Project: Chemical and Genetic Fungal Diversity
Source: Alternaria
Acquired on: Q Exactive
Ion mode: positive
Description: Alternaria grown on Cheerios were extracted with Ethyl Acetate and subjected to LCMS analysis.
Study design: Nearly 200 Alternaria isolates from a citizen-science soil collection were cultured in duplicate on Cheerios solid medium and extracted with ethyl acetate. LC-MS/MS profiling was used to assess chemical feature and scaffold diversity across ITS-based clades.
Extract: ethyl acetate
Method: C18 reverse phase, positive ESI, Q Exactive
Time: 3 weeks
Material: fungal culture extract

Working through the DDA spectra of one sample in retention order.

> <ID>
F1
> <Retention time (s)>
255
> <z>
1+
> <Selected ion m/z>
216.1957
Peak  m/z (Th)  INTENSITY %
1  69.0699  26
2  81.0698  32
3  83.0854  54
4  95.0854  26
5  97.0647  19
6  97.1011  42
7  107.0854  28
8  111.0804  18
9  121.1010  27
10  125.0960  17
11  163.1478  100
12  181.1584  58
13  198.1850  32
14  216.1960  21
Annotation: The ion is C12H26NO2+. Confidence 1.00.
Peak formulas, by exact mass: m/z 216.1960 C12H26NO2+ (precursor); m/z 198.1850 C12H24NO+ loss of H2O; m/z 181.1584 C12H21O+ loss of H2O + NH3; m/z 163.1478 C12H19+ loss of 2 H2O + NH3; m/z 111.0804 C7H11O+; m/z 107.0854 C8H11+; m/z 97.1011 C7H13+; m/z 97.0647 C6H9O+; m/z 95.0854 C7H11+; m/z 83.0854 C6H11+; m/z 81.0698 C6H9+; m/z 69.0699 C5H9+

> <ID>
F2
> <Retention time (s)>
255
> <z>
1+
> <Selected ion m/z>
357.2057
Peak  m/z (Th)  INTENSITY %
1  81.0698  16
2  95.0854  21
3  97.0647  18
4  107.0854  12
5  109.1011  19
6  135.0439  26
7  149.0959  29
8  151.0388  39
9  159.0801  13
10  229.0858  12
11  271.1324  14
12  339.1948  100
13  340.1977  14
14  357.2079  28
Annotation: The ion is C22H29O4+. Confidence 1.00.
Peak formulas, by exact mass: m/z 357.2079 C22H29O4+ (precursor); m/z 339.1948 C22H27O3+ loss of H2O; m/z 271.1324 C17H19O3+ loss of C5H10O; m/z 229.0858 C14H13O3+; m/z 159.0801 C11H11O+; m/z 151.0388 C8H7O3+; m/z 149.0959 C10H13O+; m/z 135.0439 C8H7O2+; m/z 109.1011 C8H13+; m/z 107.0854 C8H11+; m/z 97.0647 C6H9O+; m/z 95.0854 C7H11+; m/z 81.0698 C6H9+

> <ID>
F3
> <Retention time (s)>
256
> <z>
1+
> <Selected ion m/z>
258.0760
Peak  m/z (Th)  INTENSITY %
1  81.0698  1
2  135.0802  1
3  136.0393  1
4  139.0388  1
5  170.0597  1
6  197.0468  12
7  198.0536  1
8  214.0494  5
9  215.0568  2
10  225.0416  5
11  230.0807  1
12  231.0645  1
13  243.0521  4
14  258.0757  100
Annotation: Ion C14H12NO4+, likely [M+H]+ of C14H11NO4; structure open. Confidence 0.98.
Structure candidates for C14H11NO4 [M+H]+, most likely first: COc1ccc2c(c1OC)C(=O)c1c[nH]cc1C2=O (in silico), p=14%; COc1ccc2c(c1OC)C(=CC#N)C=C(O)C2=O, p=12%; something else, p=74%
Peak formulas, by exact mass: m/z 258.0757 C14H12NO4+ (precursor); m/z 243.0521 C13H9NO4+•; m/z 231.0645 C13H11O4+ loss of HCN; m/z 230.0807 C13H12NO3+ loss of CO; m/z 225.0416 C13H7NO3+•; m/z 215.0568 C12H9NO3+•; m/z 214.0494 C12H8NO3+ loss of C2H4O; m/z 197.0468 C12H7NO2+•; m/z 170.0597 C11H8NO+ loss of C3H4O3; m/z 139.0388 C7H7O3+; m/z 136.0393 C7H6NO2+

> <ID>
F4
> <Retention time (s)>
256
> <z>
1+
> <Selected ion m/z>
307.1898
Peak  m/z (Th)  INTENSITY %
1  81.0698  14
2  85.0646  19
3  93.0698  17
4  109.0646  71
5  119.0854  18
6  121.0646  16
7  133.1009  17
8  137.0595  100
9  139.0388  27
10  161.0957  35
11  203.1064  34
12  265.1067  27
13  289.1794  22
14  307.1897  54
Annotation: The ion is C18H27O4+. Confidence 0.99.
Peak formulas, by exact mass: m/z 307.1897 C18H27O4+ (precursor); m/z 289.1794 C18H25O3+ loss of H2O; m/z 203.1064 C13H15O2+; m/z 161.0957 C11H13O+; m/z 139.0388 C7H7O3+; m/z 137.0595 C8H9O2+; m/z 133.1009 C10H13+; m/z 121.0646 C8H9O+; m/z 119.0854 C9H11+; m/z 109.0646 C7H9O+; m/z 93.0698 C7H9+; m/z 85.0646 C5H9O+; m/z 81.0698 C6H9+

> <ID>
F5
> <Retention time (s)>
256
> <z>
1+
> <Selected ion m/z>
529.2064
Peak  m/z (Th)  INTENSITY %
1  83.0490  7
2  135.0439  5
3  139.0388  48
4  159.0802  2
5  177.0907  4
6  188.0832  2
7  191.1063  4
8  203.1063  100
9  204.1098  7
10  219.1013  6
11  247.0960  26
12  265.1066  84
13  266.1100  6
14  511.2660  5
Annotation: The ion is C28H33O10+. Confidence 0.99.
Peak formulas, by exact mass: m/z 265.1066 C14H17O5+; m/z 247.0960 C14H15O4+; m/z 219.1013 C13H15O3+; m/z 203.1063 C13H15O2+; m/z 177.0907 C11H13O2+; m/z 139.0388 C7H7O3+; m/z 135.0439 C8H7O2+; m/z 83.0490 C5H7O+

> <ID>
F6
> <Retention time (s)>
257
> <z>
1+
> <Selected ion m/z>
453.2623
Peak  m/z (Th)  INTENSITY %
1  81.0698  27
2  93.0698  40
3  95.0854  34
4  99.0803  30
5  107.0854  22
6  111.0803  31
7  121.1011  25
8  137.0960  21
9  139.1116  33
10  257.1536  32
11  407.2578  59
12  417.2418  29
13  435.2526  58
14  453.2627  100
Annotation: The ion is C28H37O5+. Confidence 1.00.
Peak formulas, by exact mass: m/z 453.2627 C28H37O5+ (precursor); m/z 435.2526 C28H35O4+ loss of H2O; m/z 417.2418 C28H33O3+ loss of 2 H2O; m/z 407.2578 C27H35O3+ loss of CH2O2; m/z 257.1536 C17H21O2+; m/z 139.1116 C9H15O+; m/z 137.0960 C9H13O+; m/z 111.0803 C7H11O+; m/z 107.0854 C8H11+; m/z 99.0803 C6H11O+; m/z 95.0854 C7H11+; m/z 93.0698 C7H9+; m/z 81.0698 C6H9+

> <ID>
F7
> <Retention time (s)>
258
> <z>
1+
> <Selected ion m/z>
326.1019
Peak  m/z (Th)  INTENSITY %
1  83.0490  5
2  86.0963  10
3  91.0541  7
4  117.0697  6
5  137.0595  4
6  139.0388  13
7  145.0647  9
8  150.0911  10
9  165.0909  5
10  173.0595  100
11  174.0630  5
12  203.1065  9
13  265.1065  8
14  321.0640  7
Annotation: The ion is C18H16NO5+. Confidence 0.97.
Peak formulas, by exact mass: m/z 173.0595 C11H9O2+; m/z 145.0647 C10H9O+; m/z 139.0388 C7H7O3+; m/z 137.0595 C8H9O2+; m/z 117.0697 C9H9+; m/z 91.0541 C7H7+; m/z 83.0490 C5H7O+

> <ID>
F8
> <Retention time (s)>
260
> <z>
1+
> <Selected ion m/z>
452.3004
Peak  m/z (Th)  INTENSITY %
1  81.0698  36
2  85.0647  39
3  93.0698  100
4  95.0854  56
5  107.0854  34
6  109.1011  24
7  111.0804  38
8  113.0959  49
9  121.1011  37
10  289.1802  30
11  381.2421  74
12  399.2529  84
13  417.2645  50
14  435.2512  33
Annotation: Ion C25H42NO6+, likely [M+NH4]+ of C25H38O6; structure open. Confidence 0.97.
Peak formulas, by exact mass: m/z 399.2529 C25H35O4+ loss of 2 H2O + NH3; m/z 381.2421 C25H33O3+ loss of H9NO3; m/z 289.1802 C18H25O3+; m/z 113.0959 C7H13O+; m/z 111.0804 C7H11O+; m/z 109.1011 C8H13+; m/z 107.0854 C8H11+; m/z 95.0854 C7H11+; m/z 93.0698 C7H9+; m/z 85.0647 C5H9O+; m/z 81.0698 C6H9+

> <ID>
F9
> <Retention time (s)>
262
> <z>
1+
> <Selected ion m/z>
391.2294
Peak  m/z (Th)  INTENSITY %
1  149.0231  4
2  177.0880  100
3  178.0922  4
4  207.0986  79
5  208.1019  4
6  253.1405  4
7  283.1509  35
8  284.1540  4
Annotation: Hexa(methoxymethyl)melamine, C15H30N6O6, [M+H]+, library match (level 2). SMILES COCN(COC)c1nc(N(COC)COC)nc(N(COC)COC)n1.
Peak formulas, by exact mass: m/z 207.0986 C8H11N6O+; m/z 177.0880 C7H9N6+

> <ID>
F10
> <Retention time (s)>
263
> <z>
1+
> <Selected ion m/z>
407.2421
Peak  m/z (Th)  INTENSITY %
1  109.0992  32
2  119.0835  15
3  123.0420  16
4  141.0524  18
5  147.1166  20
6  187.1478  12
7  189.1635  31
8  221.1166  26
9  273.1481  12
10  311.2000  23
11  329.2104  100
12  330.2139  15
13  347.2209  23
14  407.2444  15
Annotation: Ion C23H35O6+, likely [M+H]+ of C23H34O6; structure open. Likely class: Prenol lipids. Confidence 0.94.
Peak formulas, by exact mass: m/z 407.2444 C23H35O6+ (precursor); m/z 347.2209 C21H31O4+ loss of C2H4O2; m/z 329.2104 C21H29O3+ loss of C2H6O3; m/z 311.2000 C21H27O2+ loss of C2H8O4; m/z 273.1481 C17H21O3+; m/z 221.1166 C13H17O3+; m/z 189.1635 C14H21+; m/z 187.1478 C14H19+; m/z 147.1166 C11H15+

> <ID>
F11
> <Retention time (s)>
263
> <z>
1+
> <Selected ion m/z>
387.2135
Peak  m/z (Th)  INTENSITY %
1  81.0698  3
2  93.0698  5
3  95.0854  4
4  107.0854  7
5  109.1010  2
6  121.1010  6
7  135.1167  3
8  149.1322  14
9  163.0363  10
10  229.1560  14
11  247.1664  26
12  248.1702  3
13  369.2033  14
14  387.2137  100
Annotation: Ion C21H32NaO5+, likely [M+Na]+ of C21H32O5; structure open. Confidence 0.96.
Peak formulas, by exact mass: m/z 387.2137 C21H32NaO5+ (precursor); m/z 369.2033 C21H30NaO4+ loss of H2O; m/z 247.1664 C14H24NaO2+; m/z 229.1560 C14H22NaO+; m/z 163.0363 C7H8NaO3+; m/z 149.1322 C11H17+; m/z 135.1167 C10H15+; m/z 109.1010 C8H13+; m/z 107.0854 C8H11+; m/z 95.0854 C7H11+; m/z 93.0698 C7H9+; m/z 81.0698 C6H9+

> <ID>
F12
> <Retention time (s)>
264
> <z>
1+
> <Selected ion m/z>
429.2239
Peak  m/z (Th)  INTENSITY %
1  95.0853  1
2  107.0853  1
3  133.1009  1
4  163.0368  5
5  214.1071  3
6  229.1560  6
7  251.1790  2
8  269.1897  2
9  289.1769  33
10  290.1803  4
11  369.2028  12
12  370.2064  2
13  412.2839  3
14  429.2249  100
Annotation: Ion C23H34NaO6+, likely [M+Na]+ of C23H34O6; structure open. Confidence 0.90.
Peak formulas, by exact mass: m/z 429.2249 C23H34NaO6+ (precursor); m/z 369.2028 C21H30NaO4+ loss of C2H4O2; m/z 289.1769 C16H26NaO3+; m/z 269.1897 C19H25O+; m/z 251.1790 C19H23+; m/z 229.1560 C14H22NaO+; m/z 163.0368 C7H8NaO3+; m/z 95.0853 C7H11+

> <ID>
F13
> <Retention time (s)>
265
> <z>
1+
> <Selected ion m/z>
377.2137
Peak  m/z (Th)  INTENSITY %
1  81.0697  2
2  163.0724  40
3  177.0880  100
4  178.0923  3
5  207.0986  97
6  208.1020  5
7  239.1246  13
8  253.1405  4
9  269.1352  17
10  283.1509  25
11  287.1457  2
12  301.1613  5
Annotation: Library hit: COCN(CO)c1nc(N(COC)COC)nc(N(COC)COC)n1; C14H28N6O6; [M+H]+.
Peak formulas, by exact mass: m/z 301.1613 C11H21N6O4+ loss of C3H8O2; m/z 287.1457 C10H19N6O4+ loss of C4H10O2; m/z 283.1509 C11H19N6O3+ loss of C3H10O3; m/z 207.0986 C8H11N6O+; m/z 177.0880 C7H9N6+; m/z 163.0724 C6H7N6+; m/z 81.0697 C6H9+

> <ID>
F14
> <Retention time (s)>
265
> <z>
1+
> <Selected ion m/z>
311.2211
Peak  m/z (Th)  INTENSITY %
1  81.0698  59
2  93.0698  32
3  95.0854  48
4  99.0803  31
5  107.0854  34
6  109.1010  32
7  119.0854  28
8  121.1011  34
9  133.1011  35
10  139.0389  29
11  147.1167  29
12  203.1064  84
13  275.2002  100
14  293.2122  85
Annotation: The ion is C18H31O4+. Confidence 0.99.
Peak formulas, by exact mass: m/z 275.2002 C18H27O2+ loss of 2 H2O; m/z 147.1167 C11H15+; m/z 139.0389 C7H7O3+; m/z 133.1011 C10H13+; m/z 119.0854 C9H11+; m/z 109.1010 C8H13+; m/z 107.0854 C8H11+; m/z 99.0803 C6H11O+; m/z 95.0854 C7H11+; m/z 93.0698 C7H9+; m/z 81.0698 C6H9+

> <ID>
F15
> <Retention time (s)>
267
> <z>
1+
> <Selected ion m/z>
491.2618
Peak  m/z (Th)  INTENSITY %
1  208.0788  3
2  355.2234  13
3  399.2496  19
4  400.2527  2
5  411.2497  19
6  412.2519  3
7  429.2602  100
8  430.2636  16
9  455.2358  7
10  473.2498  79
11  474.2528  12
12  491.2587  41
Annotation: Ion C25H40NaO8+, likely [M+Na]+ of C25H40O8; structure open. Confidence 0.99.
Peak formulas, by exact mass: m/z 491.2587 C25H40NaO8+ (precursor); m/z 473.2498 C25H38NaO7+ loss of H2O; m/z 429.2602 C24H38NaO5+ loss of CH2O3; m/z 411.2497 C24H36NaO4+ loss of CH4O4; m/z 399.2496 C23H36NaO4+ loss of C2H4O4; m/z 355.2234 C21H32NaO3+

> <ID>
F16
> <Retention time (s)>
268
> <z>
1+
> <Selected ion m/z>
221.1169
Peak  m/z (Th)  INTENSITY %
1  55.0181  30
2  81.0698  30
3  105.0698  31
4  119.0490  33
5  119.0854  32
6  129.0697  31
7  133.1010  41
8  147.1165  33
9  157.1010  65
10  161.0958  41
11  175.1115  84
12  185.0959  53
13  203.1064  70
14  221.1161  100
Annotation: The ion is C13H17O3+. Confidence 1.00.
Peak formulas, by exact mass: m/z 221.1161 C13H17O3+ (precursor); m/z 203.1064 C13H15O2+ loss of H2O; m/z 185.0959 C13H13O+ loss of 2 H2O; m/z 175.1115 C12H15O+ loss of CH2O2; m/z 161.0958 C11H13O+ loss of C2H4O2; m/z 157.1010 C12H13+ loss of CH2O2 + H2O; m/z 147.1165 C11H15+ loss of C2H2O3; m/z 133.1010 C10H13+ loss of C3H4O3; m/z 129.0697 C10H9+ loss of C3H8O3; m/z 119.0854 C9H11+; m/z 119.0490 C8H7O+; m/z 105.0698 C8H9+; m/z 81.0698 C6H9+; m/z 55.0181 C3H3O+

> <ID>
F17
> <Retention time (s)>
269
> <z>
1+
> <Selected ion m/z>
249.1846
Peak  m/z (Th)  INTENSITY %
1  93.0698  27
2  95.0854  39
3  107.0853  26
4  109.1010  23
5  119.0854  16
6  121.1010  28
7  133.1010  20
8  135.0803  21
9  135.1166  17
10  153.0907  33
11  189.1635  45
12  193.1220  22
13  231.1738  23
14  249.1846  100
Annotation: The ion is C16H25O2+. Confidence 1.00.
Peak formulas, by exact mass: m/z 249.1846 C16H25O2+ (precursor); m/z 231.1738 C16H23O+ loss of H2O; m/z 193.1220 C12H17O2+ loss of C4H8; m/z 189.1635 C14H21+ loss of C2H4O2; m/z 153.0907 C9H13O2+ loss of C7H12; m/z 135.1166 C10H15+; m/z 135.0803 C9H11O+; m/z 133.1010 C10H13+; m/z 119.0854 C9H11+; m/z 109.1010 C8H13+; m/z 107.0853 C8H11+; m/z 95.0854 C7H11+; m/z 93.0698 C7H9+

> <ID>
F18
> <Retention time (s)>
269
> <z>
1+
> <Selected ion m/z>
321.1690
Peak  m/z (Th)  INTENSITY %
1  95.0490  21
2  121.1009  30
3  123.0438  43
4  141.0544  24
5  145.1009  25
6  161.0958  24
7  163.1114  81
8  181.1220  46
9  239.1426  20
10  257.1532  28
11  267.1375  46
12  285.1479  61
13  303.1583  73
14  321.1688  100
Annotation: Ion C18H25O5+, likely [M+H]+ of C18H24O5; structure open. Confidence 0.97.
Structure candidates for C18H24O5 [M+H]+, most likely first: CC12CCC3C(CCC4(O)C(O)C(=O)C=CC34O)C1CCC2=O, p=4%; Tricycloalternarene L, CC(CCC(=O)O)C1=CCC2(C)OC3=C(CC12)C(=O)CCC3O, p=3%; Tricycloalternarene a, CC(CCC(=O)O)C1=CCC2(C)OC3=C(CC12)C(=O)C(O)CC3, p=3%; something else, p=90%
Peak formulas, by exact mass: m/z 321.1688 C18H25O5+ (precursor); m/z 303.1583 C18H23O4+ loss of H2O; m/z 285.1479 C18H21O3+ loss of 2 H2O; m/z 267.1375 C18H19O2+ loss of 3 H2O; m/z 257.1532 C17H21O2+ loss of CH2O2 + H2O; m/z 239.1426 C17H19O+ loss of CH6O4; m/z 181.1220 C11H17O2+; m/z 163.1114 C11H15O+; m/z 161.0958 C11H13O+; m/z 145.1009 C11H13+; m/z 141.0544 C7H9O3+; m/z 123.0438 C7H7O2+; m/z 95.0490 C6H7O+

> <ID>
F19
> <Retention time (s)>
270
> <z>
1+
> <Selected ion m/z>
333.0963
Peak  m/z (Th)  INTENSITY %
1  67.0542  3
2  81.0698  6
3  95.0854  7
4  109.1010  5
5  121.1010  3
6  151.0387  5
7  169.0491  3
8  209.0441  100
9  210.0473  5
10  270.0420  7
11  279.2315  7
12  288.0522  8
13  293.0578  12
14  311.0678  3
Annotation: Ion C17H17O7+, likely [M+H]+ of C17H16O7; structure open. Likely class: Benzene and substituted derivatives. Confidence 0.98.
Peak formulas, by exact mass: m/z 209.0441 C10H9O5+; m/z 151.0387 C8H7O3+; m/z 95.0854 C7H11+; m/z 81.0698 C6H9+

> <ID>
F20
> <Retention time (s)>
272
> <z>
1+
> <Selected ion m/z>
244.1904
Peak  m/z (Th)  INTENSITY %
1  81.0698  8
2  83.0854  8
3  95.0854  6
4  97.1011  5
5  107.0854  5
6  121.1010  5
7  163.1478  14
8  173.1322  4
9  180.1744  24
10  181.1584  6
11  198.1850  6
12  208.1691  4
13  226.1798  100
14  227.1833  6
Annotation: Ion C13H26NO3+, likely [M+H]+ of C13H25NO3; structure open. Confidence 0.99.
Structure candidates for C13H25NO3 [M+H]+, most likely first: 13-amino-13-oxotridecanoic acid, NC(=O)CCCCCCCCCCCC(=O)O (in silico), p=21%; something else, p=79%
Peak formulas, by exact mass: m/z 226.1798 C13H24NO2+ loss of H2O; m/z 208.1691 C13H22NO+ loss of 2 H2O; m/z 198.1850 C12H24NO+ loss of CH2O2; m/z 181.1584 C12H21O+ loss of CH5NO2; m/z 180.1744 C12H22N+ loss of CH2O2 + H2O; m/z 163.1478 C12H19+ loss of CH7NO3; m/z 107.0854 C8H11+; m/z 97.1011 C7H13+; m/z 95.0854 C7H11+; m/z 83.0854 C6H11+; m/z 81.0698 C6H9+
